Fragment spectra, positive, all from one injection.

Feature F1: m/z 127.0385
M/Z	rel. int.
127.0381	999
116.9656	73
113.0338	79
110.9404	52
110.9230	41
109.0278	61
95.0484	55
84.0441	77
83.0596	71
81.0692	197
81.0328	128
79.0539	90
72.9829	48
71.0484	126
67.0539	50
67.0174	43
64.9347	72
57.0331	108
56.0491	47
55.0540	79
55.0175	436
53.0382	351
Ion formula C6H7O3+; adduct and structure open. Eluted at 17.3 min.
Peaks: m/z 53.0382 C4H5+ | m/z 55.0175 C3H3O+ | m/z 55.0540 C4H7+ | m/z 57.0331 C3H5O+ | m/z 67.0174 C4H3O+ | m/z 71.0484 C4H7O+ | m/z 81.0328 C5H5O+ | m/z 109.0278 C6H5O2+ | m/z 127.0381 precursor

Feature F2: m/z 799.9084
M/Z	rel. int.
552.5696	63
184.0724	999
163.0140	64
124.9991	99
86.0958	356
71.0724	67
Not annotated. Eluted at 17.3 min.

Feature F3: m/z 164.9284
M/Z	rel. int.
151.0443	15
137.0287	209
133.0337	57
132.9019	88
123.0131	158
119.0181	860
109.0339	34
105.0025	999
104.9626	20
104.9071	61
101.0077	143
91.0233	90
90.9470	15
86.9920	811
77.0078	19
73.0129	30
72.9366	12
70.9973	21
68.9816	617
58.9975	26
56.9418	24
No annotation. Eluted at 17.3 min.

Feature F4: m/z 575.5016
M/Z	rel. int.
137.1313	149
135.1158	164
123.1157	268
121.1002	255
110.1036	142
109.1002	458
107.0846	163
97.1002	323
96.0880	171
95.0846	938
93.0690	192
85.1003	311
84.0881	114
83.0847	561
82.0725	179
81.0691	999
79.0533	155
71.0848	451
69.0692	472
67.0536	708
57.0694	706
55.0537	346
Likely formula C37H68O5 ([M+H-H2O]+, ion C37H67O4+). Eluted at 17.4 min.
Peaks: m/z 55.0537 C4H7+ | m/z 57.0694 C4H9+ | m/z 67.0536 C5H7+ | m/z 69.0692 C5H9+ | m/z 71.0848 C5H11+ | m/z 79.0533 C6H7+ | m/z 81.0691 C6H9+ | m/z 83.0847 C6H11+ | m/z 85.1003 C6H13+ | m/z 93.0690 C7H9+ | m/z 95.0846 C7H11+ | m/z 97.1002 C7H13+ | m/z 107.0846 C8H11+ | m/z 109.1002 C8H13+ | m/z 121.1002 C9H13+ | m/z 123.1157 C9H15+ | m/z 135.1158 C10H15+ | m/z 137.1313 C10H17+

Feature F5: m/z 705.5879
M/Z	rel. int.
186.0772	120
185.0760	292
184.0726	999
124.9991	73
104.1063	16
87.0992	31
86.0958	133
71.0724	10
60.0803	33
[M+H]+ of SM 34:0;O2, C39H81N2O6P (rule-based lipid annotation). Sum composition; the individual chains are not resolved. Eluted at 17.4 min.
Peaks: m/z 86.0958 C5H12N+ | m/z 124.9991 C2H6O4P+ | m/z 184.0726 C5H15NO4P+

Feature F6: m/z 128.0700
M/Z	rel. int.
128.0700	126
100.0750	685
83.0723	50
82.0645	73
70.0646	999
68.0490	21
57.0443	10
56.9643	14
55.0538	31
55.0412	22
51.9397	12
Ion formula C6H10NO2+; adduct and structure open. Eluted at 17.4 min.
Peaks: m/z 70.0646 C4H8N+ | m/z 82.0645 C5H8N+ | m/z 100.0750 C5H10NO+ | m/z 128.0700 precursor
Chance of each structure for C6H9NO2 [M+H]+: 5,6,7,7a-tetrahydro-3H-pyrrolo[1,2-c][1,3]oxazol-1-one, O=C1OCN2CCCC12, p=0.21 | not listed, p=0.79

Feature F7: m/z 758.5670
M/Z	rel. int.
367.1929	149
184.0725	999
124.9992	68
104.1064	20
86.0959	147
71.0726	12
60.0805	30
phosphatidylcholine; PC 34:2; C42H80NO8P; [M+H]+. Sum composition; the individual chains are not resolved. Eluted at 17.4 min.
Peaks: m/z 86.0959 C5H12N+ | m/z 124.9992 C2H6O4P+ | m/z 184.0725 C5H15NO4P+

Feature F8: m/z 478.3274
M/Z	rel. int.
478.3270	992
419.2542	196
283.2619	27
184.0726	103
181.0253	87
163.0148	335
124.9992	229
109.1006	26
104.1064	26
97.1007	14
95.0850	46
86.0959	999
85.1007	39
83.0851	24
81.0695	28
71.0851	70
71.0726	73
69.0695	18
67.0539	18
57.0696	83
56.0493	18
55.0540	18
Lipid LPC 16:0 (C24H50NO7P, [M+H-H2O]+); chains and positions are not fixed. Eluted at 17.4 min.
Peaks: m/z 57.0696 C4H9+ | m/z 71.0851 C5H11+ | m/z 86.0959 C5H12N+ | m/z 95.0850 C7H11+ | m/z 124.9992 C2H6O4P+ | m/z 163.0148 C5H8O4P+ | m/z 181.0253 C5H10O5P+ | m/z 184.0726 C5H15NO4P+ | m/z 419.2542 C21H40O6P+ | m/z 478.3270 precursor

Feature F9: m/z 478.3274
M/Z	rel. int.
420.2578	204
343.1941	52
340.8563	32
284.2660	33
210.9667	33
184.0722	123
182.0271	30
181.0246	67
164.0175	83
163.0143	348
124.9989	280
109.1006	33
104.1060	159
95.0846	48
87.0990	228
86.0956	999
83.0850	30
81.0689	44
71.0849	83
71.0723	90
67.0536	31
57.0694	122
Lipid LPC 16:0 (C24H50NO7P, [M+H-H2O]+); chains and positions are not fixed. Eluted at 17.4 min.
Peaks: m/z 57.0694 C4H9+ | m/z 71.0849 C5H11+ | m/z 81.0689 C6H9+ | m/z 86.0956 C5H12N+ | m/z 95.0846 C7H11+ | m/z 104.1060 C5H14NO+ | m/z 124.9989 C2H6O4P+ | m/z 163.0143 C5H8O4P+ | m/z 181.0246 C5H10O5P+ | m/z 184.0722 C5H15NO4P+

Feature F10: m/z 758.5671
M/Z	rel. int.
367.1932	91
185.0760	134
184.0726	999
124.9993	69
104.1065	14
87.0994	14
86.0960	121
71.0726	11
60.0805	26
PC 34:2, C42H80NO8P, [M+H]+; phosphatidylcholine by its class-specific fragments. Eluted at 17.4 min.
Peaks: m/z 86.0960 C5H12N+ | m/z 124.9993 C2H6O4P+ | m/z 184.0726 C5H15NO4P+

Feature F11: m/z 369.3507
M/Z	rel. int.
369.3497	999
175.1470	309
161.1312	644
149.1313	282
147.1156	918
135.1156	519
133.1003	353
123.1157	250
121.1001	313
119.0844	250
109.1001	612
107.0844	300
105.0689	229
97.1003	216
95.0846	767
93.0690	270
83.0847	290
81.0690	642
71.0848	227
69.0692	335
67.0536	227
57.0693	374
Ion formula C27H45+; adduct and structure open. Likely class: Steroids and steroid derivatives. Eluted at 17.5 min.
Peaks: m/z 57.0693 C4H9+ | m/z 67.0536 C5H7+ | m/z 69.0692 C5H9+ | m/z 71.0848 C5H11+ | m/z 81.0690 C6H9+ | m/z 83.0847 C6H11+ | m/z 93.0690 C7H9+ | m/z 95.0846 C7H11+ | m/z 97.1003 C7H13+ | m/z 105.0689 C8H9+ | m/z 107.0844 C8H11+ | m/z 109.1001 C8H13+ | m/z 119.0844 C9H11+ | m/z 121.1001 C9H13+ | m/z 123.1157 C9H15+ | m/z 133.1003 C10H13+ | m/z 135.1156 C10H15+ | m/z 147.1156 C11H15+ | m/z 149.1313 C11H17+ | m/z 161.1312 C12H17+ | m/z 175.1470 C13H19+ | m/z 369.3497 precursor

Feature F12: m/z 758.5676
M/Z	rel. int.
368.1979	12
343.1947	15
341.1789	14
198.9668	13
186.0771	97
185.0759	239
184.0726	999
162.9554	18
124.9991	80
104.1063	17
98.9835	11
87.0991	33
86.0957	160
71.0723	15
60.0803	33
[M+H]+ of PC 34:2, C42H80NO8P (rule-based lipid annotation). Sum composition; the individual chains are not resolved. Eluted at 17.5 min.
Peaks: m/z 86.0957 C5H12N+ | m/z 124.9991 C2H6O4P+ | m/z 184.0726 C5H15NO4P+

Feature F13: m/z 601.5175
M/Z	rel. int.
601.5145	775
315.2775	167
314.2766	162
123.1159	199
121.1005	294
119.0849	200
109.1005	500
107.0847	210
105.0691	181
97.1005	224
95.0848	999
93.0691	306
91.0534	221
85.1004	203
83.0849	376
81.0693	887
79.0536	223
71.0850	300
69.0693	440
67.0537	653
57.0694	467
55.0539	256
Ion formula C39H69O4+; adduct and structure open. Eluted at 17.5 min.
Peaks: m/z 55.0539 C4H7+ | m/z 57.0694 C4H9+ | m/z 67.0537 C5H7+ | m/z 69.0693 C5H9+ | m/z 71.0850 C5H11+ | m/z 79.0536 C6H7+ | m/z 81.0693 C6H9+ | m/z 83.0849 C6H11+ | m/z 85.1004 C6H13+ | m/z 91.0534 C7H7+ | m/z 93.0691 C7H9+ | m/z 95.0848 C7H11+ | m/z 97.1005 C7H13+ | m/z 105.0691 C8H9+ | m/z 107.0847 C8H11+ | m/z 109.1005 C8H13+ | m/z 119.0849 C9H11+ | m/z 121.1005 C9H13+ | m/z 123.1159 C9H15+ | m/z 601.5145 precursor

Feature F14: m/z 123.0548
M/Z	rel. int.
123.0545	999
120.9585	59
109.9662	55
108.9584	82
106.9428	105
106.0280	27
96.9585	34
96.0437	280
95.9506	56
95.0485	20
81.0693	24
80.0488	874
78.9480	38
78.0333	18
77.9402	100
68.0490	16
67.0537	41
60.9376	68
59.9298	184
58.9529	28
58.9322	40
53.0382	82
Best structure, with high confidence: Nicotinamide, NC(=O)c1cccnc1 (C6H6N2O, [M+H]+). Likely class: Pyridines and derivatives. Eluted at 17.5 min.
Peaks: m/z 53.0382 C4H5+ | m/z 67.0537 C5H7+ | m/z 80.0488 C5H6N+ | m/z 96.0437 C5H6NO+ | m/z 123.0545 precursor
Chance of each structure for C6H6N2O [M+H]+: Nicotinamide, NC(=O)c1cccnc1, p=0.96 | not listed, p=0.04

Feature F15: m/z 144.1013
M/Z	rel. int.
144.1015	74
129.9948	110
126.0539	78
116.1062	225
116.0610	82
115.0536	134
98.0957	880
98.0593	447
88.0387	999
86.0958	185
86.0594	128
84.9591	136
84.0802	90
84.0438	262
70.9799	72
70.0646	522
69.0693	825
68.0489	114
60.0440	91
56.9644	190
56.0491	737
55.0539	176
Ion formula C7H14NO2+; adduct and structure open. Eluted at 17.5 min.
Peaks: m/z 55.0539 C4H7+ | m/z 56.0491 C3H6N+ | m/z 60.0440 C2H6NO+ | m/z 68.0489 C4H6N+ | m/z 69.0693 C5H9+ | m/z 70.0646 C4H8N+ | m/z 84.0438 C4H6NO+ | m/z 84.0802 C5H10N+ | m/z 86.0594 C4H8NO+ | m/z 86.0958 C5H12N+ | m/z 88.0387 C3H6NO2+ | m/z 98.0593 C5H8NO+ | m/z 98.0957 C6H12N+ | m/z 116.1062 C6H14NO+ | m/z 144.1015 precursor

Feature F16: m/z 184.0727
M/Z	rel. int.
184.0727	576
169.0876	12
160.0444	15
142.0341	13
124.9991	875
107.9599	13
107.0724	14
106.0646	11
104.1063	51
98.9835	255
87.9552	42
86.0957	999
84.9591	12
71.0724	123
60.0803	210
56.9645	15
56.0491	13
Ion formula C5H15NO4P+; adduct and structure open. Eluted at 17.6 min.
Peaks: m/z 60.0803 C3H10N+ | m/z 86.0957 C5H12N+ | m/z 98.9835 H4O4P+ | m/z 104.1063 C5H14NO+ | m/z 124.9991 C2H6O4P+ | m/z 184.0727 precursor

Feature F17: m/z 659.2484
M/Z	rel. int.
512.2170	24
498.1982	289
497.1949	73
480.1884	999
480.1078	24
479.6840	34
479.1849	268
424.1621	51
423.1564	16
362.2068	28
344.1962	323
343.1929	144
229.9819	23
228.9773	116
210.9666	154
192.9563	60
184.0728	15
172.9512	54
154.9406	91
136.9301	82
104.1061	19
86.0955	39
Unassigned. Eluted at 17.6 min.

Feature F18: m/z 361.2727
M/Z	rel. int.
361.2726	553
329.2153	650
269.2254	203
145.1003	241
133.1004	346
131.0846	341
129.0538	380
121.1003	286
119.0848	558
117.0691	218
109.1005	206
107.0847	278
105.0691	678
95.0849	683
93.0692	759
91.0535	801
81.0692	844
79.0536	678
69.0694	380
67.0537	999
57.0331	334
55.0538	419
Ion formula C23H37O3+; adduct and structure open. Eluted at 17.6 min.
Peaks: m/z 55.0538 C4H7+ | m/z 57.0331 C3H5O+ | m/z 67.0537 C5H7+ | m/z 69.0694 C5H9+ | m/z 79.0536 C6H7+ | m/z 81.0692 C6H9+ | m/z 91.0535 C7H7+ | m/z 93.0692 C7H9+ | m/z 95.0849 C7H11+ | m/z 105.0691 C8H9+ | m/z 107.0847 C8H11+ | m/z 109.1005 C8H13+ | m/z 117.0691 C9H9+ | m/z 119.0848 C9H11+ | m/z 121.1003 C9H13+ | m/z 129.0538 C6H9O3+ | m/z 131.0846 C10H11+ | m/z 133.1004 C10H13+ | m/z 145.1003 C11H13+ | m/z 269.2254 C20H29+ | m/z 361.2726 precursor

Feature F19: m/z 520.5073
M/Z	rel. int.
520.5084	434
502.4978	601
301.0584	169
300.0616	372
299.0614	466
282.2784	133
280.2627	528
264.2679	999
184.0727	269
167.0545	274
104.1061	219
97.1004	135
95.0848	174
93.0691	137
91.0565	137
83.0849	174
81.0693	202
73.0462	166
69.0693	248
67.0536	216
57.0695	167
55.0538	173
[M+H-H2O]+ of Cer 18:1;O2/16:0, C34H67NO3 (rule-based lipid annotation). Eluted at 17.6 min.
Peaks: m/z 55.0538 C4H7+ | m/z 57.0695 C4H9+ | m/z 67.0536 C5H7+ | m/z 69.0693 C5H9+ | m/z 81.0693 C6H9+ | m/z 83.0849 C6H11+ | m/z 93.0691 C7H9+ | m/z 95.0848 C7H11+ | m/z 97.1004 C7H13+ | m/z 520.5084 precursor

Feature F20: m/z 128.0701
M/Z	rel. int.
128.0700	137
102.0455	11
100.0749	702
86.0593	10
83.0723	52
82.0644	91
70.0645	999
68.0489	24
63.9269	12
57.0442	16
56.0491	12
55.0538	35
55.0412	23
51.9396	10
Ion formula C6H10NO2+; adduct and structure open. Eluted at 17.6 min.
Peaks: m/z 70.0645 C4H8N+ | m/z 82.0644 C5H8N+ | m/z 100.0749 C5H10NO+ | m/z 128.0700 precursor
Chance of each structure for C6H9NO2 [M+H]+: 5,6,7,7a-tetrahydro-3H-pyrrolo[1,2-c][1,3]oxazol-1-one, O=C1OCN2CCCC12, p=0.21 | not listed, p=0.79

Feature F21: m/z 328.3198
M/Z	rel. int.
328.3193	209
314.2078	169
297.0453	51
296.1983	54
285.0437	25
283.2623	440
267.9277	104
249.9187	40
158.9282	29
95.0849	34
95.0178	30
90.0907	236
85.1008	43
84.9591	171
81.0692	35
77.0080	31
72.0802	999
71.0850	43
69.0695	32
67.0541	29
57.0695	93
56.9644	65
Likely formula C20H41NO2 ([M+H]+, ion C20H42NO2+). Likely class: Fatty Acyls. Eluted at 17.6 min.
Peaks: m/z 57.0695 C4H9+ | m/z 71.0850 C5H11+ | m/z 72.0802 C4H10N+ | m/z 85.1008 C6H13+ | m/z 90.0907 C4H12NO+ | m/z 328.3193 precursor
Chance of each structure for C20H41NO2 [M+H]+: 2-(dimethylamino)ethyl hexadecanoate, CCCCCCCCCCCCCCCC(=O)OCCN(C)C, p=0.16 | 1-(dimethylamino)ethyl hexadecanoate, CCCCCCCCCCCCCCCC(=O)OC(C)N(C)C, p=0.09 | not listed, p=0.75

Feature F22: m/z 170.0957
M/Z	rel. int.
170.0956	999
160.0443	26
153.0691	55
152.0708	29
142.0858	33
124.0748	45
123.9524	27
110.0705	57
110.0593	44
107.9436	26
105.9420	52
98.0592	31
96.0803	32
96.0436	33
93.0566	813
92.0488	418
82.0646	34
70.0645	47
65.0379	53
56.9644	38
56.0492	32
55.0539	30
Ion formula C12H12N+; adduct and structure open. Eluted at 17.6 min.
Peaks: m/z 56.0492 C3H6N+ | m/z 65.0379 C5H5+ | m/z 70.0645 C4H8N+ | m/z 82.0646 C5H8N+ | m/z 92.0488 C6H6N+ | m/z 93.0566 C6H7N+• | m/z 153.0691 C12H9+ | m/z 170.0956 precursor

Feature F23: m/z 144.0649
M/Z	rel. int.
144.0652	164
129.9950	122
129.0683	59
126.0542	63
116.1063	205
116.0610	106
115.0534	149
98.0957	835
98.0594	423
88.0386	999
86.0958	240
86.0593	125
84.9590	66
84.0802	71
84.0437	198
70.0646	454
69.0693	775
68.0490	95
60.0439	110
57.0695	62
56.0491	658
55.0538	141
Ion formula C6H10NO3+; adduct and structure open. Eluted at 17.7 min.
Peaks: m/z 55.0538 C4H7+ | m/z 56.0491 C3H6N+ | m/z 57.0695 C4H9+ | m/z 60.0439 C2H6NO+ | m/z 68.0490 C4H6N+ | m/z 69.0693 C5H9+ | m/z 70.0646 C4H8N+ | m/z 84.0437 C4H6NO+ | m/z 86.0593 C4H8NO+ | m/z 88.0386 C3H6NO2+ | m/z 98.0594 C5H8NO+ | m/z 126.0542 C6H8NO2+ | m/z 144.0652 precursor

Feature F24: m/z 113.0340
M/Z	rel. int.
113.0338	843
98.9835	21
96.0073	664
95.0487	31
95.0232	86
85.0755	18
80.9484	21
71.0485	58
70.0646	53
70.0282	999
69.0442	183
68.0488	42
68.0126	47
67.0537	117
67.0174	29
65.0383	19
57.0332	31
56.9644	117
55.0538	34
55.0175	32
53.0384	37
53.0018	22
Tentative: Uracil (C4H4N2O2, [M+H]+), O=c1cc[nH]c(=O)[nH]1, or a close isomer. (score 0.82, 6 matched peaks). Eluted at 17.7 min.
Peaks: m/z 68.0126 C3H2NO+ | m/z 69.0442 C3H5N2+ | m/z 70.0282 C3H4NO+ | m/z 95.0232 C4H3N2O+ | m/z 96.0073 C4H2NO2+ | m/z 113.0338 precursor

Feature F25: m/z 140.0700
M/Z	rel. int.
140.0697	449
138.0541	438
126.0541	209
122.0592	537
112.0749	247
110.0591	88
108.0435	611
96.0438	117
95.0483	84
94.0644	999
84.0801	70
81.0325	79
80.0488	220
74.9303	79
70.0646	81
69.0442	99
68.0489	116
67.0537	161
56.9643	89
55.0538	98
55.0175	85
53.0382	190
Ion formula C7H10NO2+; adduct and structure open. Eluted at 17.7 min.
Peaks: m/z 53.0382 C4H5+ | m/z 55.0175 C3H3O+ | m/z 55.0538 C4H7+ | m/z 67.0537 C5H7+ | m/z 68.0489 C4H6N+ | m/z 70.0646 C4H8N+ | m/z 80.0488 C5H6N+ | m/z 81.0325 C5H5O+ | m/z 84.0801 C5H10N+ | m/z 94.0644 C6H8N+ | m/z 95.0483 C6H7O+ | m/z 96.0438 C5H6NO+ | m/z 108.0435 C6H6NO+ | m/z 110.0591 C6H8NO+ | m/z 112.0749 C6H10NO+ | m/z 122.0592 C7H8NO+ | m/z 126.0541 C6H8NO2+ | m/z 140.0697 precursor
Chance of each structure: deferiprone, Cc1c(O)c(=O)ccn1C as [M+H]+, p=0.07 | 5-(hydroxymethyl)-1-methylpyrrole-2-carbaldehyde, Cn1c(C=O)ccc1CO as [M+H]+, p=0.06 | 1,4-dimethylpyridin-1-ium-2,3-diol, Cc1cc[n+](C)c(O)c1O as [M+H]+, p=0.03 | not listed, p=0.84

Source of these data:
Organism: Homo sapiens
Instrument: Orbitrap Fusion Lumos
Study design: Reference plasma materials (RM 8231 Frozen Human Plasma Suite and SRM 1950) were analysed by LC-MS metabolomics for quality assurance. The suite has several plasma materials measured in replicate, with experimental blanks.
Sample: material: plasma (NIST SRM 1950); extract: cold ethanol protein precipitation; method: C18 HSS T3, positive mode
Project: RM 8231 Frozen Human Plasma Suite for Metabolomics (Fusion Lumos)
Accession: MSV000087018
